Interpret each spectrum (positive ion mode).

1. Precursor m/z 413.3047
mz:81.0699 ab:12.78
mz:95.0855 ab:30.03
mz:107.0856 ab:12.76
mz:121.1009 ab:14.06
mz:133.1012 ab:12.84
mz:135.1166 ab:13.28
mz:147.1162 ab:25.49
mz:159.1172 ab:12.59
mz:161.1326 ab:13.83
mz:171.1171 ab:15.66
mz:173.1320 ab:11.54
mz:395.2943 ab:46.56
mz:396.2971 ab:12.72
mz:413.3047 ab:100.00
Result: Fragment formulas: 395.2943 C27H39O2+, 171.1171 C13H15+, 161.1326 C12H17+, 147.1162 C11H15+, 121.1009 C9H13+, 95.0855 C7H11+. Level 3: related to the [M+H-H2O]+ ion of 9-acetyl-17-hydroxy-10,14-dimethyl-20-oxahexacyclo[11.9.0.0<2,10>.0<4,9>.0<14, 19>.0<19,21>]docosane, CC(=O)C12CCCCC1CC1C3CC4OC45CC(O)CCC5(C)C3CCC12C, with +C2H4O (+44.0262 Da). Ion formula C27H41O3+. The link is tentative. Retention 4.5 min.

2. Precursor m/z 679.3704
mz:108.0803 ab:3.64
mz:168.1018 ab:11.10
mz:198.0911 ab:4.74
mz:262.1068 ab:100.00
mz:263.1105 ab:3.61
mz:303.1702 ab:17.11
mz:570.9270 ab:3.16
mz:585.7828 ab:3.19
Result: No annotation. Retention 4.5 min.

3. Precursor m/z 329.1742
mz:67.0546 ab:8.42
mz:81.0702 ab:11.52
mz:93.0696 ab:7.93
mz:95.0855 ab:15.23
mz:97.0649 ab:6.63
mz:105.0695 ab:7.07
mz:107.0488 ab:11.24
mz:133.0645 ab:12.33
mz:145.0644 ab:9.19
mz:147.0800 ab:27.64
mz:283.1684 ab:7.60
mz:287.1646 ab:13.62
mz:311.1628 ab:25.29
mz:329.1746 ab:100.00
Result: Assigned ions: 311.1628 C20H23O3+, 287.1646 C18H23O3+, 147.0800 C10H11O+, 95.0855 C7H11+. The ion is C20H25O4+. Retention 4.5 min.

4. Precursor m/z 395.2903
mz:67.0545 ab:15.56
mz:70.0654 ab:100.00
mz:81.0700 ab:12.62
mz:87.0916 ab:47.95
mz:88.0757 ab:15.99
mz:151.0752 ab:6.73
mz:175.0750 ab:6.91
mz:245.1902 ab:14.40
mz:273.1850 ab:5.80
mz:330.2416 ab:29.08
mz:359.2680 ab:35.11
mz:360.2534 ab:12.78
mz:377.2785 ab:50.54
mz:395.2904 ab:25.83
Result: Peaks explained: 377.2785 C22H37N2O3+, 87.0916 C4H11N2+, 70.0654 C4H8N+. The ion is C22H39N2O4+. Retention 4.5 min.

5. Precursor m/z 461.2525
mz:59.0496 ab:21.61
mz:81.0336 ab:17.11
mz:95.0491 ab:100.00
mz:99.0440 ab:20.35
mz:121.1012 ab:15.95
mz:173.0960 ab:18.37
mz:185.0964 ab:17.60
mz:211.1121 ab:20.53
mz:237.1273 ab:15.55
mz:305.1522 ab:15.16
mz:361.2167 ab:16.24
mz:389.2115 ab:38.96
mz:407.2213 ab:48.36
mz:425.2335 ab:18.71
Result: Fragments: 407.2213 C26H31O4+, 95.0491 C6H7O+. The ion is C26H37O7+. Retention 4.4 min.

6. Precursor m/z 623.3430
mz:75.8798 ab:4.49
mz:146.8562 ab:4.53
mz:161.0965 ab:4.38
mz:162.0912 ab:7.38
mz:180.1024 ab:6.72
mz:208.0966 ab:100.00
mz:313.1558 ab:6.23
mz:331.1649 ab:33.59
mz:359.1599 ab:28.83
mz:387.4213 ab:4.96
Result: No annotation. Retention 4.6 min.

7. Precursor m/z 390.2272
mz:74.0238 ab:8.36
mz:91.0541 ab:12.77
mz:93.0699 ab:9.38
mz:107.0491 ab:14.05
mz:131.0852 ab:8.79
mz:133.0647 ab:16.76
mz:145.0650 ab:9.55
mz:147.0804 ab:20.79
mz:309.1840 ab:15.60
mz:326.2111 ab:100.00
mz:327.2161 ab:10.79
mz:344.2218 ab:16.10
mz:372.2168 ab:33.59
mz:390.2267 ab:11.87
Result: Fragment formulas: 372.2168 C22H30NO4+, 326.2111 C21H28NO2+, 147.0804 C10H11O+, 133.0647 C9H9O+. The ion is C22H32NO5+. Retention 4.7 min.

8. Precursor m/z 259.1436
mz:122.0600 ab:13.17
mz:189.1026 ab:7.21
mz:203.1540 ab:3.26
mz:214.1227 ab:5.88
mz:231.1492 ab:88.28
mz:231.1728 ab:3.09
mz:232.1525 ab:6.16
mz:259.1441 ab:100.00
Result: Assigned ions: 231.1492 C14H19N2O+, 214.1227 C14H16NO+, 189.1026 C11H13N2O+, 122.0600 C7H8NO+. The ion is C15H19N2O2+. Retention 4.6 min.

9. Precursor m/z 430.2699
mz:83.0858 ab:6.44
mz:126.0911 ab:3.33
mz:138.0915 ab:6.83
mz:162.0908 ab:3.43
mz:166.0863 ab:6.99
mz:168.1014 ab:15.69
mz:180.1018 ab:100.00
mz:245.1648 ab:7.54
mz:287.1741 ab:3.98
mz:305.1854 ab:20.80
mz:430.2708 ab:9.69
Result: Assigned ions: 305.1854 C17H25N2O3+, 245.1648 C15H21N2O+, 180.1018 C10H14NO2+, 168.1014 C9H14NO2+. The ion is C24H36N3O4+. Retention 4.6 min.

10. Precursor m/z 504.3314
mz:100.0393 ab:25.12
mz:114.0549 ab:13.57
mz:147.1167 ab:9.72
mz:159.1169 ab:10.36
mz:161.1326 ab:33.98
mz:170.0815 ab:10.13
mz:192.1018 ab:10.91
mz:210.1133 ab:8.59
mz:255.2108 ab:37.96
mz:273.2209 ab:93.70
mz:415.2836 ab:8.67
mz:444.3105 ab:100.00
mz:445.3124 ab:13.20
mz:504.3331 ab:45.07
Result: Assigned ions: 444.3105 C27H42NO4+, 273.2209 C19H29O+, 255.2108 C19H27+, 161.1326 C12H17+, 114.0549 C5H8NO2+, 100.0393 C4H6NO2+. The ion is C29H46NO6+. Class: Steroids and steroid derivatives. Retention 4.4 min.

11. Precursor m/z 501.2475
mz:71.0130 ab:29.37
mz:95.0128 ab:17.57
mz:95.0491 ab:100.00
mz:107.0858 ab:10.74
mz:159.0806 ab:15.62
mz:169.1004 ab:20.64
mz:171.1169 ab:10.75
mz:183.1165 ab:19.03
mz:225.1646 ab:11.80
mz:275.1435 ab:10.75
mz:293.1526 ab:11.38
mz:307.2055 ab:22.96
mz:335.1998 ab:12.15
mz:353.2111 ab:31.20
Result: Fragments: 353.2111 C23H29O3+, 95.0491 C6H7O+, 71.0130 C3H3O2+. The ion is C28H37O8+. Retention 4.4 min.

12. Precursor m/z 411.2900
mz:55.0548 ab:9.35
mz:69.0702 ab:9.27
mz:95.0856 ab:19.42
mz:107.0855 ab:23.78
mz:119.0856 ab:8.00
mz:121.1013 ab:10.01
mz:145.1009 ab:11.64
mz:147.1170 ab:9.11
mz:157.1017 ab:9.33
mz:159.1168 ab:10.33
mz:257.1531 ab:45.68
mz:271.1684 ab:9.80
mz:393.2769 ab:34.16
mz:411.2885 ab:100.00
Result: Main product ions: 257.1531 C17H21O2+, 107.0855 C8H11+, 95.0856 C7H11+. The ion is C27H39O3+. Retention 4.7 min.

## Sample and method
Source: Homo sapiens
Mass spectrometer: Q Exactive
Study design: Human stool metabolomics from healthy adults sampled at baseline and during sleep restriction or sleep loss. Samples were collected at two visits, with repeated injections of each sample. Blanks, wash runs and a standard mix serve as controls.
Time: visit 2
Method: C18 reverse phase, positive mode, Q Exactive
Material: stool
Treatment: sleep restriction/sleep loss
Extract: ethanol-water (9:1)
Project: ONR Primary - Stool
Tags: metabolomics, GNPS, Humans, Sleep
